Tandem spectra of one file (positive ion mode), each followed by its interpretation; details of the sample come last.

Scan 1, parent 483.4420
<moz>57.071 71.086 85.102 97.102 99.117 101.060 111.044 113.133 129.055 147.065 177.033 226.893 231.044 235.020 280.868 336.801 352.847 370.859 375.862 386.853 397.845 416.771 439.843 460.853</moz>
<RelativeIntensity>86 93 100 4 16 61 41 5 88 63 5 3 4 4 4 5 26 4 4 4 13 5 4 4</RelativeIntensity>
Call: Ion C30H59O4+, likely [M+H]+ of C30H58O4; structure open. Class: Fatty Acyls. RT 13.1 min.
Peak assignments: 57.071 = C4H9+; 71.086 = C5H11+; 85.102 = C6H13+; 97.102 = C7H13+; 99.117 = C7H15+; 101.060 = C5H9O2+; 111.044 = C6H7O2+; 113.133 = C8H17+; 129.055 = C6H9O3+; 147.065 = C6H11O4+
Chance of each structure for C30H58O4 [M+H]+: bis(10-methylundecyl) hexanedioate, CC(C)CCCCCCCCCOC(=O)CCCCC(=O)OCCCCCCCCCC(C)C: 0.24; didodecyl hexanedioate, CCCCCCCCCCCCOC(=O)CCCCC(=O)OCCCCCCCCCCCC: 0.09; bis(2-ethyldecyl) hexanedioate, CCCCCCCCC(CC)COC(=O)CCCCC(=O)OCC(CC)CCCCCCCC: 0.05; bis(2-butyloctyl) hexanedioate, CCCCCCC(CCCC)COC(=O)CCCCC(=O)OCC(CCCC)CCCCCC: 0.04; none of these: 0.58

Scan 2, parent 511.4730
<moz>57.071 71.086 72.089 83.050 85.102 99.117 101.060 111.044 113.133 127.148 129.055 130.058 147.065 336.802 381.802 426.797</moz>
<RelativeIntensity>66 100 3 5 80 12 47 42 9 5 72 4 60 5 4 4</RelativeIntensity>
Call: The ion is C32H63O4+. Class: Fatty Acyls. RT 13.2 min.
Peak assignments: 57.071 = C4H9+; 71.086 = C5H11+; 83.050 = C5H7O+; 85.102 = C6H13+; 99.117 = C7H15+; 101.060 = C5H9O2+; 111.044 = C6H7O2+; 113.133 = C8H17+; 127.148 = C9H19+; 129.055 = C6H9O3+; 147.065 = C6H11O4+

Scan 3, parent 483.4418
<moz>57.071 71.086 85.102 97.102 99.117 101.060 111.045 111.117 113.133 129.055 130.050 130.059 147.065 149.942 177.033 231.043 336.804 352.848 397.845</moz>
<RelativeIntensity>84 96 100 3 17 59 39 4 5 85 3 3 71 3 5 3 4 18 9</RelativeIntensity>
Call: Ion C30H59O4+, likely [M+H]+ of C30H58O4; structure open. RT 13.3 min.
Peak assignments: 57.071 = C4H9+; 71.086 = C5H11+; 85.102 = C6H13+; 99.117 = C7H15+; 101.060 = C5H9O2+; 111.045 = C6H7O2+; 113.133 = C8H17+; 129.055 = C6H9O3+; 147.065 = C6H11O4+
Chance of each structure for C30H58O4 [M+H]+: bis(10-methylundecyl) hexanedioate, CC(C)CCCCCCCCCOC(=O)CCCCC(=O)OCCCCCCCCCC(C)C: 0.24; didodecyl hexanedioate, CCCCCCCCCCCCOC(=O)CCCCC(=O)OCCCCCCCCCCCC: 0.09; bis(2-ethyldecyl) hexanedioate, CCCCCCCCC(CC)COC(=O)CCCCC(=O)OCC(CC)CCCCCCCC: 0.05; bis(2-butyloctyl) hexanedioate, CCCCCCC(CCCC)COC(=O)CCCCC(=O)OCC(CCCC)CCCCCC: 0.04; none of these: 0.58

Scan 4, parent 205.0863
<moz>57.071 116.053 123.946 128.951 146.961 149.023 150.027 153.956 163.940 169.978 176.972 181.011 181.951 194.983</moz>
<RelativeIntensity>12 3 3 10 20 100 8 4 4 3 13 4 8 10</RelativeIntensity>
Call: The ion is C12H13O3+. RT 13.3 min.
Peak assignments: 57.071 = C4H9+; 149.023 = C8H5O3+ (C4H8 lost)
Chance of each structure for C12H14O4 [M+H-H2O]+: Diethyl phthalate, CCOC(=O)c1ccccc1C(=O)OCC: 0.18; Monobutyl phthalate, CCCCOC(=O)c1ccccc1C(=O)O: 0.08; none of these: 0.74

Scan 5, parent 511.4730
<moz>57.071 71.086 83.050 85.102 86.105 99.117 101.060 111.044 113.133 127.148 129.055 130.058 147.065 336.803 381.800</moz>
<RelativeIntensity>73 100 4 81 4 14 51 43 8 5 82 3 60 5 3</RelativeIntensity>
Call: The ion is C32H63O4+. Class: Fatty Acyls. RT 13.4 min.
Peak assignments: 57.071 = C4H9+; 71.086 = C5H11+; 83.050 = C5H7O+; 85.102 = C6H13+; 99.117 = C7H15+; 101.060 = C5H9O2+; 111.044 = C6H7O2+; 113.133 = C8H17+; 127.148 = C9H19+; 129.055 = C6H9O3+; 147.065 = C6H11O4+

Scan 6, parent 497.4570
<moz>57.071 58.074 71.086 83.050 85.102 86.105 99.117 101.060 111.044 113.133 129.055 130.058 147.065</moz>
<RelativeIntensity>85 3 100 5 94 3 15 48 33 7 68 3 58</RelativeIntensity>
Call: Formula only (level 4): C31H60O4, [M+H]+. RT 13.4 min.
Peak assignments: 57.071 = C4H9+; 71.086 = C5H11+; 83.050 = C5H7O+; 85.102 = C6H13+; 99.117 = C7H15+; 101.060 = C5H9O2+; 111.044 = C6H7O2+; 113.133 = C8H17+; 129.055 = C6H9O3+; 147.065 = C6H11O4+

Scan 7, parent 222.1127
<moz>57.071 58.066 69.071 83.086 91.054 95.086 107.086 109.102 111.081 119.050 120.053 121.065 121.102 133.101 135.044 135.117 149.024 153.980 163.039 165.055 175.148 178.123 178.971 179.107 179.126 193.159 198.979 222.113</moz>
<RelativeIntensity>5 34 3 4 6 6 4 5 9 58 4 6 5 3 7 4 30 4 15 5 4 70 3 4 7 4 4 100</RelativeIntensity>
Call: The ion is C12H16NO3+. RT 13.4 min.
Peak assignments: 57.071 = C4H9+; 58.066 = C3H8N+; 69.071 = C5H9+; 83.086 = C6H11+; 91.054 = C7H7+; 95.086 = C7H11+; 107.086 = C8H11+; 109.102 = C8H13+; 111.081 = C7H11O+; 119.050 = C8H7O+; 121.065 = C8H9O+; 121.102 = C9H13+; 133.101 = C10H13+ (C2H3NO3 lost); 135.044 = C8H7O2+ (C4H9NO lost); 135.117 = C10H15+ (C2HNO3 lost); 149.024 = C8H5O3+ (C4H11N lost); 163.039 = C9H7O3+ (C3H9N lost); 165.055 = C9H9O3+ (C3H7N lost); 178.123 = C11H16NO+ (CO2 lost); 179.107 = C11H15O2+ (HNCO lost); 222.113 = C12H16NO3+ (precursor)

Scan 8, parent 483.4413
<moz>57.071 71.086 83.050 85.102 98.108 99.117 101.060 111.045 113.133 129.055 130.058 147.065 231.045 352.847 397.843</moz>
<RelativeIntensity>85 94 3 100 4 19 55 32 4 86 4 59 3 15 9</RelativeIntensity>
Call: Ion C30H59O4+, likely [M+H]+ of C30H58O4; structure open. Class: Fatty Acyls. RT 13.5 min.
Peak assignments: 57.071 = C4H9+; 71.086 = C5H11+; 85.102 = C6H13+; 99.117 = C7H15+; 101.060 = C5H9O2+; 111.045 = C6H7O2+; 113.133 = C8H17+; 129.055 = C6H9O3+; 147.065 = C6H11O4+
Chance of each structure for C30H58O4 [M+H]+: bis(10-methylundecyl) hexanedioate, CC(C)CCCCCCCCCOC(=O)CCCCC(=O)OCCCCCCCCCC(C)C: 0.24; didodecyl hexanedioate, CCCCCCCCCCCCOC(=O)CCCCC(=O)OCCCCCCCCCCCC: 0.09; bis(2-ethyldecyl) hexanedioate, CCCCCCCCC(CC)COC(=O)CCCCC(=O)OCC(CC)CCCCCCCC: 0.05; bis(2-butyloctyl) hexanedioate, CCCCCCC(CCCC)COC(=O)CCCCC(=O)OCC(CCCC)CCCCCC: 0.04; none of these: 0.58

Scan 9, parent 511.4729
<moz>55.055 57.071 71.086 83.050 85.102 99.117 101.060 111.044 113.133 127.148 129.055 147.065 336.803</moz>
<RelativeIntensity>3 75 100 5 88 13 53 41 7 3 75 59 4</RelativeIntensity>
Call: The ion is C32H63O4+. RT 13.5 min.
Peak assignments: 57.071 = C4H9+; 71.086 = C5H11+; 83.050 = C5H7O+; 85.102 = C6H13+; 99.117 = C7H15+; 101.060 = C5H9O2+; 111.044 = C6H7O2+; 113.133 = C8H17+; 129.055 = C6H9O3+; 147.065 = C6H11O4+

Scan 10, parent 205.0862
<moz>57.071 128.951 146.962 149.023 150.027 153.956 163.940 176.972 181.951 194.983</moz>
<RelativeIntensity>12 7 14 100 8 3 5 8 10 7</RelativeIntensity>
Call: The ion is C12H13O3+. RT 13.6 min.
Peak assignments: 57.071 = C4H9+; 149.023 = C8H5O3+ (C4H8 lost)
Chance of each structure for C12H14O4 [M+H-H2O]+: Diethyl phthalate, CCOC(=O)c1ccccc1C(=O)OCC: 0.12; Monobutyl phthalate, CCCCOC(=O)c1ccccc1C(=O)O: 0.07; none of these: 0.81

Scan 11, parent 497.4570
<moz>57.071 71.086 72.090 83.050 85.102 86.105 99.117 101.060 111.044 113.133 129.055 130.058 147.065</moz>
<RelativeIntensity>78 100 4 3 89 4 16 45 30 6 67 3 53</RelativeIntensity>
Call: Formula C31H60O4 ([M+H]+), rings plus double bonds: 2. No structure assigned. RT 13.6 min.
Peak assignments: 57.071 = C4H9+; 71.086 = C5H11+; 85.102 = C6H13+; 99.117 = C7H15+; 101.060 = C5H9O2+; 111.044 = C6H7O2+; 113.133 = C8H17+; 129.055 = C6H9O3+; 147.065 = C6H11O4+

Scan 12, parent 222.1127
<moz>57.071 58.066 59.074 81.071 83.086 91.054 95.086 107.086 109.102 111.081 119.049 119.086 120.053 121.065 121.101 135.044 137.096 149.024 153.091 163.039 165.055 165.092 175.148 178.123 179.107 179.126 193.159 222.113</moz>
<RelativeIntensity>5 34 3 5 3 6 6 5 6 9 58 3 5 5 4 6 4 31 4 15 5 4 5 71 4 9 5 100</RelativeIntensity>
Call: The ion is C12H16NO3+. RT 13.6 min.
Peak assignments: 57.071 = C4H9+; 58.066 = C3H8N+; 81.071 = C6H9+; 83.086 = C6H11+; 91.054 = C7H7+; 95.086 = C7H11+; 107.086 = C8H11+; 109.102 = C8H13+; 111.081 = C7H11O+; 119.049 = C8H7O+; 119.086 = C9H11+; 121.065 = C8H9O+; 121.101 = C9H13+; 135.044 = C8H7O2+ (C4H9NO lost); 137.096 = C9H13O+ (C3H3NO2 lost); 149.024 = C8H5O3+ (C4H11N lost); 153.091 = C9H13O2+ (C3H3NO lost); 163.039 = C9H7O3+ (C3H9N lost); 165.055 = C9H9O3+ (C3H7N lost); 165.092 = C10H13O2+ (C2H3NO lost); 178.123 = C11H16NO+ (CO2 lost); 179.107 = C11H15O2+ (HNCO lost); 222.113 = C12H16NO3+ (precursor)

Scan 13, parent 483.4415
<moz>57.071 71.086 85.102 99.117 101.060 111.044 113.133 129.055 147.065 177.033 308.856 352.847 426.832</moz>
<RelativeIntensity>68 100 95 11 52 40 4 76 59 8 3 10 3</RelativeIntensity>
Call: Ion C30H59O4+, likely [M+H]+ of C30H58O4; structure open. Class: Fatty Acyls. RT 13.6 min.
Peak assignments: 57.071 = C4H9+; 71.086 = C5H11+; 85.102 = C6H13+; 99.117 = C7H15+; 101.060 = C5H9O2+; 111.044 = C6H7O2+; 113.133 = C8H17+; 129.055 = C6H9O3+; 147.065 = C6H11O4+
Chance of each structure for C30H58O4 [M+H]+: bis(10-methylundecyl) hexanedioate, CC(C)CCCCCCCCCOC(=O)CCCCC(=O)OCCCCCCCCCC(C)C: 0.24; didodecyl hexanedioate, CCCCCCCCCCCCOC(=O)CCCCC(=O)OCCCCCCCCCCCC: 0.09; bis(2-ethyldecyl) hexanedioate, CCCCCCCCC(CC)COC(=O)CCCCC(=O)OCC(CC)CCCCCCCC: 0.05; bis(2-butyloctyl) hexanedioate, CCCCCCC(CCCC)COC(=O)CCCCC(=O)OCC(CCCC)CCCCCC: 0.04; none of these: 0.58

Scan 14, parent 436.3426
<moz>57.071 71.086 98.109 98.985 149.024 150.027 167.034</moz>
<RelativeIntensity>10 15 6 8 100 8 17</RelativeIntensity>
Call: Ion C26H46NO4+, likely [M+NH4]+ of C26H42O4; structure open. Class: Benzene and substituted derivatives. RT 13.7 min.
Peak assignments: 57.071 = C4H9+; 71.086 = C5H11+; 149.024 = C8H5O3+; 167.034 = C8H7O4+
Chance of each structure for C26H42O4 [M+NH4]+: Dinonyl phthalate, CCCCCCCCCOC(=O)c1ccccc1C(=O)OCCCCCCCCC: 0.11; Octyl decyl phthalate, CCCCCCCCCCOC(=O)c1ccccc1C(=O)OCCCCCCCC: 0.05; 1-O-heptyl 2-O-undecyl benzene-1,2-dicarboxylate, CCCCCCCCCCCOC(=O)c1ccccc1C(=O)OCCCCCCC: 0.04; bis(2-ethylheptyl) benzene-1,2-dicarboxylate, CCCCCC(CC)COC(=O)c1ccccc1C(=O)OCC(CC)CCCCC: 0.03; none of these: 0.77

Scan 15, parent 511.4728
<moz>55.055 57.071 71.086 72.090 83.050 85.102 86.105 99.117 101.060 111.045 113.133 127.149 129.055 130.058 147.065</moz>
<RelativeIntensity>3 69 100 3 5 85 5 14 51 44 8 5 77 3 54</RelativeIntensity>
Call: The ion is C32H63O4+. Class: Fatty Acyls. RT 13.7 min.
Peak assignments: 57.071 = C4H9+; 71.086 = C5H11+; 83.050 = C5H7O+; 85.102 = C6H13+; 99.117 = C7H15+; 101.060 = C5H9O2+; 111.045 = C6H7O2+; 113.133 = C8H17+; 127.149 = C9H19+; 129.055 = C6H9O3+; 147.065 = C6H11O4+

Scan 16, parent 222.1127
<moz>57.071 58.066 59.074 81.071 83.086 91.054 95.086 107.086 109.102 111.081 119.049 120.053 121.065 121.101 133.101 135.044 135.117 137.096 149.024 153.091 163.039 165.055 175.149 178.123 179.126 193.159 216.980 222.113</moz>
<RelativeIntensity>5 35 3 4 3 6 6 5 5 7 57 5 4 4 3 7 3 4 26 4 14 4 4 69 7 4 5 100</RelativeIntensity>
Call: The ion is C12H16NO3+. RT 13.8 min.
Peak assignments: 57.071 = C4H9+; 58.066 = C3H8N+; 81.071 = C6H9+; 83.086 = C6H11+; 91.054 = C7H7+; 95.086 = C7H11+; 107.086 = C8H11+; 109.102 = C8H13+; 111.081 = C7H11O+; 119.049 = C8H7O+; 121.065 = C8H9O+; 121.101 = C9H13+; 133.101 = C10H13+ (C2H3NO3 lost); 135.044 = C8H7O2+ (C4H9NO lost); 135.117 = C10H15+ (C2HNO3 lost); 137.096 = C9H13O+ (C3H3NO2 lost); 149.024 = C8H5O3+ (C4H11N lost); 153.091 = C9H13O2+ (C3H3NO lost); 163.039 = C9H7O3+ (C3H9N lost); 165.055 = C9H9O3+ (C3H7N lost); 178.123 = C11H16NO+ (CO2 lost); 222.113 = C12H16NO3+ (precursor)

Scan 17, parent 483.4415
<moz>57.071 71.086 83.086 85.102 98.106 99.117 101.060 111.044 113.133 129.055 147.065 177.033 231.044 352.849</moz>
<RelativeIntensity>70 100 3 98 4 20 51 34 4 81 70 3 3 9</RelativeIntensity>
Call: Ion C30H59O4+, likely [M+H]+ of C30H58O4; structure open. Class: Fatty Acyls. RT 13.8 min.
Peak assignments: 57.071 = C4H9+; 71.086 = C5H11+; 85.102 = C6H13+; 99.117 = C7H15+; 101.060 = C5H9O2+; 111.044 = C6H7O2+; 129.055 = C6H9O3+; 147.065 = C6H11O4+
Chance of each structure for C30H58O4 [M+H]+: bis(10-methylundecyl) hexanedioate, CC(C)CCCCCCCCCOC(=O)CCCCC(=O)OCCCCCCCCCC(C)C: 0.24; didodecyl hexanedioate, CCCCCCCCCCCCOC(=O)CCCCC(=O)OCCCCCCCCCCCC: 0.09; bis(2-ethyldecyl) hexanedioate, CCCCCCCCC(CC)COC(=O)CCCCC(=O)OCC(CC)CCCCCCCC: 0.05; bis(2-butyloctyl) hexanedioate, CCCCCCC(CCCC)COC(=O)CCCCC(=O)OCC(CCCC)CCCCCC: 0.04; none of these: 0.58

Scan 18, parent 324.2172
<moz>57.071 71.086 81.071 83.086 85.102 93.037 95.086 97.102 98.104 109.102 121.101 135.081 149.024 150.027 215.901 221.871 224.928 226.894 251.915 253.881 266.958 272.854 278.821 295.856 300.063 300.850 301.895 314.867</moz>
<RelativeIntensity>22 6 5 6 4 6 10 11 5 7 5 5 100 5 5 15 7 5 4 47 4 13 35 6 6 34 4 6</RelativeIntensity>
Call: Ion C18H30NO4+, likely [M+NH4]+ of C18H26O4; structure open. Class: Benzene and substituted derivatives. RT 13.9 min.
Peak assignments: 57.071 = C4H9+; 71.086 = C5H11+; 81.071 = C6H9+; 83.086 = C6H11+; 85.102 = C6H13+; 95.086 = C7H11+; 97.102 = C7H13+; 109.102 = C8H13+; 121.101 = C9H13+; 135.081 = C9H11O+; 149.024 = C8H5O3+
Chance of each structure for C18H26O4 [M+NH4]+: Decyl hydrogen phthalate, CCCCCCCCCCOC(=O)c1ccccc1C(=O)O: 0.06; Dipentyl phthalate, CCCCCOC(=O)c1ccccc1C(=O)OCCCCC: 0.05; Monoisodecyl phthalate, CC(C)CCCCCCCOC(=O)c1ccccc1C(=O)O: 0.03; none of these: 0.86

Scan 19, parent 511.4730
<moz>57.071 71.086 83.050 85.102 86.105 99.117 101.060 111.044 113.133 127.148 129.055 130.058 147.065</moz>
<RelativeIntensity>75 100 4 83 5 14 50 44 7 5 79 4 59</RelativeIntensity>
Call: The ion is C32H63O4+. Class: Fatty Acyls. RT 13.9 min.
Peak assignments: 57.071 = C4H9+; 71.086 = C5H11+; 83.050 = C5H7O+; 85.102 = C6H13+; 99.117 = C7H15+; 101.060 = C5H9O2+; 111.044 = C6H7O2+; 113.133 = C8H17+; 127.148 = C9H19+; 129.055 = C6H9O3+; 147.065 = C6H11O4+

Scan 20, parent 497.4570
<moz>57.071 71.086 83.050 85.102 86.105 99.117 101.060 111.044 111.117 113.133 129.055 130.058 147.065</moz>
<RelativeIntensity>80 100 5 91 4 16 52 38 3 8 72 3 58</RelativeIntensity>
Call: Best formula C31H60O4 as [M+H]+; not identified further. RT 14.0 min.
Peak assignments: 57.071 = C4H9+; 71.086 = C5H11+; 83.050 = C5H7O+; 85.102 = C6H13+; 99.117 = C7H15+; 101.060 = C5H9O2+; 111.044 = C6H7O2+; 113.133 = C8H17+; 129.055 = C6H9O3+; 147.065 = C6H11O4+

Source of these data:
Species: Mus musculus
Mass spectrometer: Q Exactive Plus
Sample: strain: Neuro-2a; treatment: imidacloprid; material: cells
Study: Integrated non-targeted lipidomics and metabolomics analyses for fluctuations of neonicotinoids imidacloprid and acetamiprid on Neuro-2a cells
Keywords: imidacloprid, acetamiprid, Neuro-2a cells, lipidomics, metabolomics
